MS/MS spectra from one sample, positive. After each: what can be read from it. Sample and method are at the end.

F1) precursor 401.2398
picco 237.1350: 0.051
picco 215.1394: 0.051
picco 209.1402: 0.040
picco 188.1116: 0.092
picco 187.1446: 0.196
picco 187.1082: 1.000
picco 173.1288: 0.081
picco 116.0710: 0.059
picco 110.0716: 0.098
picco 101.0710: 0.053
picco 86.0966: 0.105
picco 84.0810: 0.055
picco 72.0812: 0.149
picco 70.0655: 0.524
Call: Peaks explained: 187.1446 C9H19N2O2+, 187.1082 C8H15N2O3+, 110.0716 C5H8N3+, 86.0966 C5H12N+, 72.0812 C4H10N+, 70.0655 C4H8N+. Likely formula C18H32N4O6 ([M+H]+, ion C18H33N4O6+). (p = 0.97). Observed at 77 s.
Ranked candidates for C18H32N4O6 [M+H]+: 0.08 CCC(C)C(NC(=O)C(N)C(C)O)C(=O)N1CCCC1C(=O)NC(C)C(=O)O (in silico) | 0.06 CC(C)CC(NC(=O)C(N)C(C)O)C(=O)N1CCCC1C(=O)NC(C)C(=O)O (in silico) | 0.86 something else

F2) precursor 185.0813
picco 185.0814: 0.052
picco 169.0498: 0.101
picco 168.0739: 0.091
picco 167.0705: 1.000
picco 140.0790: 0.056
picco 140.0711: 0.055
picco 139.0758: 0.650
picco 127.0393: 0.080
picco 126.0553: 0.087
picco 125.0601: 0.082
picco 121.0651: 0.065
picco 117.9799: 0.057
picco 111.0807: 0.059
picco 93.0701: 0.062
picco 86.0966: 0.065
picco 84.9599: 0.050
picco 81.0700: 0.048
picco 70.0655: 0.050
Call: Likely formula C9H12O4 ([M+H]+, ion C9H13O4+). (p = 0.83). Observed at 68 s.

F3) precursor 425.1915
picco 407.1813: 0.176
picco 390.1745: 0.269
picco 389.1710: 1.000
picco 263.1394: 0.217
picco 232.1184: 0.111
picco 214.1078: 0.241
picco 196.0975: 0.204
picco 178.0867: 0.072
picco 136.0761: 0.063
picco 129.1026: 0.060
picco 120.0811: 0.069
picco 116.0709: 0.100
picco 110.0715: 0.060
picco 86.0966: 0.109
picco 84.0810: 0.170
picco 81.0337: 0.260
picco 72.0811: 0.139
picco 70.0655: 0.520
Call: Peaks explained: 389.1710 C20H25N2O6+, 81.0337 C5H5O+, 70.0655 C4H8N+. Likely formula C20H28N2O8 ([M+H]+, ion C20H29N2O8+). (p = 0.97). Observed at 71 s.
Ranked candidates for C20H28N2O8 [M+H]+: 0.10 O=C(O)C(Cc1ccccc1)NC(=O)C1CCCN1CC(=O)C(O)C(O)C(O)CO (in silico) | 0.09 O=C(O)C(Cc1ccccc1)NC(=O)C1CCCN1CC1(O)OC(CO)C(O)C1O (in silico) | 0.81 something else

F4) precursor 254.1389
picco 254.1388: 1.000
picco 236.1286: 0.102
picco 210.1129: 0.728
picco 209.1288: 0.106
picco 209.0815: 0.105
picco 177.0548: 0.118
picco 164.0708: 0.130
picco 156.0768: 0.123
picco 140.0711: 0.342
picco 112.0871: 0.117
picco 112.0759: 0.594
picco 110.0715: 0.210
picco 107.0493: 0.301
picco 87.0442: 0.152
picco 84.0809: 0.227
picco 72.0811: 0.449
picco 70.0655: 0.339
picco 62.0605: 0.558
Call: Best ion formula, uncertain: C13H20NO4+. (p = 0.86). Observed at 79 s.

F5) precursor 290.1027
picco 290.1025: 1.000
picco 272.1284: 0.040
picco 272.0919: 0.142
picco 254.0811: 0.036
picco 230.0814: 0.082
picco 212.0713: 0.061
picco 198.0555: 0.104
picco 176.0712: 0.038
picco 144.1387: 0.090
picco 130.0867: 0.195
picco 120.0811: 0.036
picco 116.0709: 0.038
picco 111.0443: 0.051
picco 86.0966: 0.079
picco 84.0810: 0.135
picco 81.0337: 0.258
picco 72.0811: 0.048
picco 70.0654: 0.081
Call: Main product ions: 272.0919 C15H14NO4+, 81.0337 C5H5O+. Ion formula C15H16NO5+; adduct and structure open. (p = 0.99). Observed at 76 s.

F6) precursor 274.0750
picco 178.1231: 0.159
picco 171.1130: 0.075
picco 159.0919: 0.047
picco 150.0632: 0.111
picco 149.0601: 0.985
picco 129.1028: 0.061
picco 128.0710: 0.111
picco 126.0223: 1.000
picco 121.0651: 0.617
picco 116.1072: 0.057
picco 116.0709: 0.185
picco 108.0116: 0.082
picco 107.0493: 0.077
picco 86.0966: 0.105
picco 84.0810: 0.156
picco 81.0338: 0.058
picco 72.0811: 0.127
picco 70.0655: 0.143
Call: Assigned ions: 178.1231 C11H16NO+, 149.0601 C9H9O2+, 126.0223 C2H8NO3S+, 121.0651 C8H9O+, 116.0709 C5H10NO2+, 84.0810 C5H10N+. Likely formula C11H15NO5S ([M+H]+, ion C11H16NO5S+). (p = 0.96). Observed at 67 s.
Ranked candidates for C11H15NO5S [M+H]+: 0.19 O=C(CCc1cccc(O)c1)NCCS(=O)(=O)O (in silico) | 0.81 something else

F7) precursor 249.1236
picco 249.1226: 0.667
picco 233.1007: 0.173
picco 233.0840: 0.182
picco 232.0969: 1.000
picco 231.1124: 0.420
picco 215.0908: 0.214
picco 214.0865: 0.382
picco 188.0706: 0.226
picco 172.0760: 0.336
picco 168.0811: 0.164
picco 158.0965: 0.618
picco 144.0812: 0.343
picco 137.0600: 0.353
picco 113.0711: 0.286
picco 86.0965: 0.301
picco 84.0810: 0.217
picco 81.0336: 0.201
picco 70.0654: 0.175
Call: Fragment formulas: 232.0969 C13H14NO3+, 158.0965 C11H12N+. Ion formula C13H17N2O3+; adduct and structure open. (p = 0.97). Observed at 74 s.

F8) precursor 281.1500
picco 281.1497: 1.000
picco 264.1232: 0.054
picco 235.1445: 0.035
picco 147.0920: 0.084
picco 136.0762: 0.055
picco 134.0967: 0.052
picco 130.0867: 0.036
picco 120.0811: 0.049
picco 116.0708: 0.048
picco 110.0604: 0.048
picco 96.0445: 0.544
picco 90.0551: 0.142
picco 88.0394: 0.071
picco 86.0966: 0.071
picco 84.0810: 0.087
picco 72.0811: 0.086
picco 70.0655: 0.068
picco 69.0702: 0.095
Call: Fragments: 96.0445 C5H6NO+, 90.0551 C3H8NO2+, 84.0810 C5H10N+, 69.0702 C5H9+. Likely formula C14H20N2O4 ([M+H]+, ion C14H21N2O4+). Likely class: Carboxylic acids and derivatives. (p = 0.70). Observed at 87 s.

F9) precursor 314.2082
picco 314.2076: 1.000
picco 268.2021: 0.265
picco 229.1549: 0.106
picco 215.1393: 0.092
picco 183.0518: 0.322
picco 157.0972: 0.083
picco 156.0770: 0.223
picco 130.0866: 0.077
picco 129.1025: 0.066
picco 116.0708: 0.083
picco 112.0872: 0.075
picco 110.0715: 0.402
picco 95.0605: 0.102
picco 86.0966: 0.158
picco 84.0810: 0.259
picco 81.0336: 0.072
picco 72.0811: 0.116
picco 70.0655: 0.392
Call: Fragment formulas: 110.0715 C5H8N3+, 70.0655 C4H8N+. Likely formula C15H27N3O4 ([M+H]+, ion C15H28N3O4+). (p = 0.93). Observed at 62 s.
Ranked candidates for C15H27N3O4 [M+H]+: 0.16 Val-Val-Pro, CC(C)C(N)C(=O)NC(C(=O)N1CCCC1C(=O)O)C(C)C | 0.84 something else

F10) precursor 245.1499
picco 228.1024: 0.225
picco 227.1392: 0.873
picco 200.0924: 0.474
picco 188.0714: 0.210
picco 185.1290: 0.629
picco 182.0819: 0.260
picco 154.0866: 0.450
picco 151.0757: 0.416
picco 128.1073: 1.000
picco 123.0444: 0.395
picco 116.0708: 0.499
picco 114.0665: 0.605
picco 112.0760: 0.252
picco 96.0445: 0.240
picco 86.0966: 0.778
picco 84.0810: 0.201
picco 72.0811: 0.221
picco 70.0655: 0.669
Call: Fragment formulas: 227.1392 C11H19N2O3+, 128.1073 C7H14NO+. Likely formula C11H20N2O4 ([M+H]+, ion C11H21N2O4+). (p = 0.91). Observed at 59 s.
Ranked candidates for C11H20N2O4 [M+H]+: 0.24 CC(=O)NCCCCCNC(=O)CCC(=O)O (in silico) | 0.76 something else

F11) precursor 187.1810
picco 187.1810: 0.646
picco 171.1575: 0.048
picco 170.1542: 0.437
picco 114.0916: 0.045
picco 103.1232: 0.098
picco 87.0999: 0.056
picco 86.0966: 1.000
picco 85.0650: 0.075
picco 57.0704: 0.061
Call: Fragments: 170.1542 C10H20NO+, 103.1232 C5H15N2+, 86.0966 C5H12N+. Likely formula C10H22N2O ([M+H]+, ion C10H23N2O+). (p = 0.99). Observed at 57 s.
Ranked candidates for C10H22N2O [M+H]+: 0.06 C5:0 Cadaverine, CCCCC(=O)NCCCCCN (in silico) | 0.05 N-(5-aminopentyl)-3-methylbutanamide, CC(C)CC(=O)NCCCCCN (in silico) | 0.89 something else

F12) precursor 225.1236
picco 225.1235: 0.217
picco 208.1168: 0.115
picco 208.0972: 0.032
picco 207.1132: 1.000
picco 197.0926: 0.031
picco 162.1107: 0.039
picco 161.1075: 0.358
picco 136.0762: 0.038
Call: Fragment formulas: 207.1132 C11H15N2O2+, 161.1075 C10H13N2+. Likely formula C11H16N2O3 ([M+H]+, ion C11H17N2O3+). (p = 0.92). Observed at 57 s.

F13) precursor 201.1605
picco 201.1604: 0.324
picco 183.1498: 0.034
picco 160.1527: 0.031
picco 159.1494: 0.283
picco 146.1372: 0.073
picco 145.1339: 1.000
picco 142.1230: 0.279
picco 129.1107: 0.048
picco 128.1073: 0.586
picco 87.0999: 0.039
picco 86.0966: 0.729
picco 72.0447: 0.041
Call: The precursor loses C2H2O (ketene) to 159.1494. [M+H]+ of C10H20N2O2; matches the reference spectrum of CCC(=O)NCCCCCNC(C)=O. Observed at 82 s.

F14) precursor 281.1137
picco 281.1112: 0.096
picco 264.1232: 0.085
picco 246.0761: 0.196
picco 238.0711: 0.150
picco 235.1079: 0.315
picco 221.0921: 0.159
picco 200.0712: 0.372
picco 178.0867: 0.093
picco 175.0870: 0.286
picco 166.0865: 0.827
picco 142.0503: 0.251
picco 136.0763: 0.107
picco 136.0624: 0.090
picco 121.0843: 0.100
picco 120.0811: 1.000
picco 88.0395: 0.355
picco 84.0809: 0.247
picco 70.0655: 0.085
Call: Marker ions: 120.0811 phenylalanine immonium. Formula C13H16N2O5, ion [M+H]+. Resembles Asp-Phe (C(=O)(O)CC(N)C(=O)NC(Cc1ccccc1)C(=O)O) but not peak for peak; possibly an isomer. Observed at 64 s.

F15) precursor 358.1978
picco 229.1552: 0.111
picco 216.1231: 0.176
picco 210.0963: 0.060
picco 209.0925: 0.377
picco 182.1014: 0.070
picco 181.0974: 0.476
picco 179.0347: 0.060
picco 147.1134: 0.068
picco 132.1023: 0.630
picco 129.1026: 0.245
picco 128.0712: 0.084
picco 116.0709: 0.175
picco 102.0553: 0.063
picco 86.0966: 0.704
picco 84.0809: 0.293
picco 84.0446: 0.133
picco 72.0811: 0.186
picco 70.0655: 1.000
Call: Likely formula C16H27N3O6 ([M+H]+, ion C16H28N3O6+). (p = 0.96). Observed at 72 s.
Ranked candidates for C16H27N3O6 [M+H]+: 0.15 Glu-Pro-Ile, CCC(C)C(NC(=O)C1CCCN1C(=O)C(N)CCC(=O)O)C(=O)O | 0.08 Glu-Pro-Leu, CC(C)CC(NC(=O)C1CCCN1C(=O)C(N)CCC(=O)O)C(=O)O | 0.06 Glu-Ile-Pro, CCC(C)C(NC(=O)C(N)CCC(=O)O)C(=O)N1CCCC1C(=O)O | 0.71 something else

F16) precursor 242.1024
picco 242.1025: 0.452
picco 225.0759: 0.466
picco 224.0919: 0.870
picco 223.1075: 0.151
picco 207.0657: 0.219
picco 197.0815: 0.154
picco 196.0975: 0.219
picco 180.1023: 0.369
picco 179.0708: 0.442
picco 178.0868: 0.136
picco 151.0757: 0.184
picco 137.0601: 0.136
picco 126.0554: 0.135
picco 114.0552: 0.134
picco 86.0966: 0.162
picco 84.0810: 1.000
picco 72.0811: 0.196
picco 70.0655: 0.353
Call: Main product ions: 225.0759 C11H13O5+, 224.0919 C11H14NO4+, 84.0810 C5H10N+. Likely formula C11H15NO5 ([M+H]+, ion C11H16NO5+). (p = 0.82). Observed at 64 s.

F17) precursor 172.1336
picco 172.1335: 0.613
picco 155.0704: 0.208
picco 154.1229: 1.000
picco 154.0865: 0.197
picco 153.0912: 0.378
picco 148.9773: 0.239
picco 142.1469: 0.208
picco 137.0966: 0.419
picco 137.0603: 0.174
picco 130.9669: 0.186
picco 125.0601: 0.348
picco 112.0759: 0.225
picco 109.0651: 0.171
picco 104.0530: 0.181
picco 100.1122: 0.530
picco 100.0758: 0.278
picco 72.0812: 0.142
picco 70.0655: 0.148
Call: Ion formula C9H18NO2+; adduct and structure open. (p = 1.00). Observed at 66 s.

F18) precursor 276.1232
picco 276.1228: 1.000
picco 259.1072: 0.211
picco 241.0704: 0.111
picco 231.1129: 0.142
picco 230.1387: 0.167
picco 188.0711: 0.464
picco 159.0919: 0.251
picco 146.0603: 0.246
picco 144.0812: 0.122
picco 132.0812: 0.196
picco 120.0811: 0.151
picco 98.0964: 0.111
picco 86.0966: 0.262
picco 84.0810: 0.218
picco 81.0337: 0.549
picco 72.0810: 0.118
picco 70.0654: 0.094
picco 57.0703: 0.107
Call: Fragments: 188.0711 C11H10NO2+, 146.0603 C9H8NO+, 132.0812 C9H10N+, 86.0966 C5H12N+, 84.0810 C5H10N+, 81.0337 C5H5O+. Ion formula C15H18NO4+; adduct and structure open. (p = 0.99). Observed at 78 s.

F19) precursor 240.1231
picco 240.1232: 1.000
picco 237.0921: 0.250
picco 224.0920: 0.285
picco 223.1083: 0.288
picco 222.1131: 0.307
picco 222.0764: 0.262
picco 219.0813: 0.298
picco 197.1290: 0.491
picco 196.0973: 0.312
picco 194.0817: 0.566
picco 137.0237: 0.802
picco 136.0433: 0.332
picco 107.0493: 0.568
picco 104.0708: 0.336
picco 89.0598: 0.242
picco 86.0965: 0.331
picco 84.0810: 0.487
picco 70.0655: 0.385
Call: Assigned ions: 194.0817 C10H12NO3+, 137.0237 C7H5O3+, 107.0493 C7H7O+, 84.0810 C5H10N+. Ion formula C12H18NO4+; adduct and structure open. (p = 0.94). Observed at 73 s.

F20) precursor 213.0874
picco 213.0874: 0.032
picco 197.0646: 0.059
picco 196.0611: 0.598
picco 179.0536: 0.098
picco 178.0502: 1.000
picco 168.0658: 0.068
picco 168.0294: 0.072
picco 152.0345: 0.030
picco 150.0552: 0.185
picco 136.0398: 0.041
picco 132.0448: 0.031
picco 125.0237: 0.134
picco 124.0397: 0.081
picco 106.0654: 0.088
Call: Main product ions: 196.0611 C9H10NO4+, 178.0502 C9H8NO3+. Ion formula C9H13N2O4+; adduct and structure open. (p = 1.00). Observed at 59 s.

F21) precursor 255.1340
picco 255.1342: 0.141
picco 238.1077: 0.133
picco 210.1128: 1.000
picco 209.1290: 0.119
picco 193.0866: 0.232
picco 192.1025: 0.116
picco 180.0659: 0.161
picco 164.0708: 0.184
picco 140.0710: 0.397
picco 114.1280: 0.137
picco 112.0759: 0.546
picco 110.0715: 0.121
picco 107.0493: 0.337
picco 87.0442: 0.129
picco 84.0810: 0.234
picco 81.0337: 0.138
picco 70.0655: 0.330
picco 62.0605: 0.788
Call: Peaks explained: 210.1128 C11H16NO3+, 62.0605 C2H8NO+. Best ion formula, uncertain: C12H19N2O4+. (p = 0.89). Observed at 77 s.

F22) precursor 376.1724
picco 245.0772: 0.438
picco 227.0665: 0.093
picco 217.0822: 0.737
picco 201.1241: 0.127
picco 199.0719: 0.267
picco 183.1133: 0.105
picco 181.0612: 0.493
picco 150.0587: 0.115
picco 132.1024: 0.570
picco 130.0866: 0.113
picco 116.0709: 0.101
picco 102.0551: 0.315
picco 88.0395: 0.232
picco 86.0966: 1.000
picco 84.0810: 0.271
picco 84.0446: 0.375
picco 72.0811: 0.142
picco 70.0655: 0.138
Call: Fragments: 217.0822 C8H13N2O5+, 181.0612 C8H9N2O3+, 132.1024 C6H14NO2+, 86.0966 C5H12N+. Likely formula C15H25N3O8 ([M+H]+, ion C15H26N3O8+). (p = 0.97). Observed at 56 s.
Ranked candidates for C15H25N3O8 [M+H]+: 0.10 Asp-Glu-Leu, CC(C)CC(NC(=O)C(CCC(=O)O)NC(=O)C(N)CC(=O)O)C(=O)O | 0.07 Asp-Glu-Ile, CCC(C)C(NC(=O)C(CCC(=O)O)NC(=O)C(N)CC(=O)O)C(=O)O | 0.04 Glu-Asp-Ile, CCC(C)C(NC(=O)C(CC(=O)O)NC(=O)C(N)CCC(=O)O)C(=O)O | 0.79 something else

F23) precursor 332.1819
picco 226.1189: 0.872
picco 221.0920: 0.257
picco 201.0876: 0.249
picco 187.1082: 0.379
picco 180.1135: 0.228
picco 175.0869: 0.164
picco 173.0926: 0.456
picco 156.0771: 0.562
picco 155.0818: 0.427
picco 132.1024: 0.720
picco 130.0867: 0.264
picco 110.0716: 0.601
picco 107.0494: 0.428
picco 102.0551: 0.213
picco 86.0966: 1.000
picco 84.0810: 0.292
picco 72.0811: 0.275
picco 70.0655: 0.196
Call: Peaks explained: 226.1189 C10H16N3O3+, 132.1024 C6H14NO2+, 110.0716 C5H8N3+, 86.0966 C5H12N+. Likely formula C14H25N3O6 ([M+H]+, ion C14H26N3O6+). (p = 0.99). Observed at 67 s.
Ranked candidates for C14H25N3O6 [M+H]+: 0.07 Glu-Ala-Leu, CC(C)CC(NC(=O)C(C)NC(=O)C(N)CCC(=O)O)C(=O)O | 0.06 Glu-Ala-Ile, CCC(C)C(NC(=O)C(C)NC(=O)C(N)CCC(=O)O)C(=O)O | 0.87 something else

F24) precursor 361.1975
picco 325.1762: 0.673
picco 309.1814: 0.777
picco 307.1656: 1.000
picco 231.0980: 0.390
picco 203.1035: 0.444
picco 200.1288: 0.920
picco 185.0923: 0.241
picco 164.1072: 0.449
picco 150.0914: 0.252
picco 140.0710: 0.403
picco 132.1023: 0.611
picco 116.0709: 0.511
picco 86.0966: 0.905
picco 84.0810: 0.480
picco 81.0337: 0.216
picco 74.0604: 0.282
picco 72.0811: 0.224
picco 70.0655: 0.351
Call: Assigned ions: 307.1656 C16H23N2O4+, 200.1288 C10H18NO3+. Likely formula C16H28N2O7 ([M+H]+, ion C16H29N2O7+). (p = 0.79). Observed at 71 s.

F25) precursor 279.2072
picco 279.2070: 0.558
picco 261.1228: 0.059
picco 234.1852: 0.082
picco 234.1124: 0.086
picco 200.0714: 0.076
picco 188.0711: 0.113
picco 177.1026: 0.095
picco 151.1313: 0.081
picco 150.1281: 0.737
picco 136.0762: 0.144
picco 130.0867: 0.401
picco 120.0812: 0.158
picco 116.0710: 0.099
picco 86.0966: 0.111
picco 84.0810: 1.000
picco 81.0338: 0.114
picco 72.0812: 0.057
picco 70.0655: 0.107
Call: Peaks explained: 150.1281 C10H16N+, 84.0810 C5H10N+. Ion formula C16H27N2O2+; adduct and structure open. (p = 0.99). Observed at 56 s.

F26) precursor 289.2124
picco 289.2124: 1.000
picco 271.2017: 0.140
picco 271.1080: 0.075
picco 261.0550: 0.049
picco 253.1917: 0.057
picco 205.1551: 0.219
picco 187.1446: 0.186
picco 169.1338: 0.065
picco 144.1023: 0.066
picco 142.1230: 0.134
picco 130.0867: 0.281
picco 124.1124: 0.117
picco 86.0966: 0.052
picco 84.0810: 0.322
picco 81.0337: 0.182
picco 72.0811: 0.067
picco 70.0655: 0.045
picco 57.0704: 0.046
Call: Fragments: 271.2017 C14H27N2O3+, 205.1551 C9H21N2O3+, 187.1446 C9H19N2O2+, 130.0867 C6H12NO2+, 84.0810 C5H10N+, 81.0337 C5H5O+. Likely formula C14H28N2O4 ([M+H]+, ion C14H29N2O4+). (p = 0.94). Observed at 65 s.

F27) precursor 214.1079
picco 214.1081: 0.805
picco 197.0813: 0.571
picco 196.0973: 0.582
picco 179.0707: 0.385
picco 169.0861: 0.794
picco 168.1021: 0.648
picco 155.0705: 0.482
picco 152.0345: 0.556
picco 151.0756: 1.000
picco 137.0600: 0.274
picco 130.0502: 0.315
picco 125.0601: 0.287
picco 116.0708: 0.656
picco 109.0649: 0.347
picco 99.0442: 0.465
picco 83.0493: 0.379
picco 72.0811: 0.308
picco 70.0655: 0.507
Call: Fragments: 169.0861 C9H13O3+, 168.1021 C9H14NO2+, 151.0756 C9H11O2+, 116.0708 C5H10NO2+. Ion formula C10H16NO4+; adduct and structure open. (p = 1.00). Observed at 75 s.

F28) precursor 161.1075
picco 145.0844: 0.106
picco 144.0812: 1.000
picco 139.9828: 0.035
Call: Likely formula C10H12N2 ([M+H]+, ion C10H13N2+). (p = 0.97). Observed at 80 s.
Ranked candidates for C10H12N2 [M+H]+: 0.19 Tryptamine, NCCc1c[nH]c2ccccc12 | 0.03 1-(1H-indol-3-yl)ethanamine, CC(N)c1c[nH]c2ccccc12 | 0.78 something else

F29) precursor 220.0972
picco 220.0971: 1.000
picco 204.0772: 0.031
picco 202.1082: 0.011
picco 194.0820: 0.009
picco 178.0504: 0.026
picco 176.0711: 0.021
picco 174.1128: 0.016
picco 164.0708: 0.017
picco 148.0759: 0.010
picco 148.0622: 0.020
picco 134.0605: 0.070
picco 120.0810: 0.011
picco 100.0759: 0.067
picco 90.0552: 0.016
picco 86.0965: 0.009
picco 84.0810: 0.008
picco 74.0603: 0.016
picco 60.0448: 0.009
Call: Main product ions: 134.0605 C8H8NO+, 100.0759 C5H10NO+. Ion formula C12H14NO3+; adduct and structure open. (p = 0.98). Observed at 57 s.

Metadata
Sample origin: Homo sapiens
Instrument: Q Exactive
Preparation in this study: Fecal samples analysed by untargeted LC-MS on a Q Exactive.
Material: feces
Clinical group: inflammatory bowel disease
Study: IBD Stool Samples Metabolomics
MassIVE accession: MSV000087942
